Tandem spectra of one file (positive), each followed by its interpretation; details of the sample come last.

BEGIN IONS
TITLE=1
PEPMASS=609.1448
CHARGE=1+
71.0495 7 C4H7O+
85.0286 11 C4H5O2+
165.0184 3
299.0547 52 C16H11O6+
313.0700 12 C17H13O6+
327.0501 100 C17H11O7+
329.0656 10 C17H13O7+
339.0873 3
343.0817 13 C18H15O7+
353.0296 3
367.0817 10 C20H15O7+
373.0555 8 C18H13O9+
379.0819 3
393.0981 7 C22H17O7+
411.1083 16 C22H19O8+
427.0598 3
429.1191 5 C22H21O9+
447.1287 3
END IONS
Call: C27H29O16+; most likely C27H28O16 as [M+H]+. No structure assigned. Estimated probability 0.94. RT = 516 s

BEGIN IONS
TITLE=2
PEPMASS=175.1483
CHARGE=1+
81.0701 6 C6H9+ (C7H10 lost)
83.0857 3 C6H11+ (C7H8 lost)
91.0543 9 C7H7+ (C6H12 lost)
93.0700 2
95.0857 6 C7H11+ (C6H8 lost)
105.0700 18 C8H9+ (C5H10 lost)
107.0856 4 C8H11+ (C5H8 lost)
117.0700 2
119.0493 3
119.0857 69 C9H11+ (C4H8 lost)
121.1013 2
131.0856 3
133.1013 64 C10H13+ (C3H6 lost)
145.1013 4 C11H13+ (C2H6 lost)
147.1170 12 C11H15+ (C2H4 lost)
160.0522 3
160.1250 3
175.1484 100 precursor
END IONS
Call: The ion is C13H19+. Estimated probability 1.00. RT = 517 s.
Chance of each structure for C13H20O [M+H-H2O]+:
2,5,5-trimethyl-1,3,6,7-tetrahydronaphthalen-2-ol, CC1(O)CC=C2C(=CCCC2(C)C)C1 (0.12)
CC1=CC2=CC(O)CC(C)(C)C2CC1 (in silico) (0.03)
other (0.85)

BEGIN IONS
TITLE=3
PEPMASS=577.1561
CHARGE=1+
295.0598 47 C17H11O5+
299.0545 50 C16H11O6+
307.0596 39 C18H11O5+
313.0696 47 C17H13O6+
323.0551 23 C18H11O6+
325.0705 50 C18H13O6+
329.0652 24 C17H13O7+
337.0710 36 C19H13O6+
351.0873 25 C20H15O6+
353.0661 89 C19H13O7+
369.0606 34 C19H13O8+
379.0817 100 C21H15O7+
391.0816 24
397.0922 45 C21H17O8+
409.0923 34 C22H17O8+
413.0868 44 C21H17O9+
431.0971 27 C21H19O10+
481.1137 27 C25H21O10+ (C2H8O4 lost)
END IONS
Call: The ion is C27H29O14+. Estimated probability 1.00. RT = 517 s

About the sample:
Study organism: Solanum lycopersicum
Acquired on: Q Exactive
Method: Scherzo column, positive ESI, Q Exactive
Extract: methanol-water (1:1)
Dataset: Tomato Endophyte Positive Mode
Accession: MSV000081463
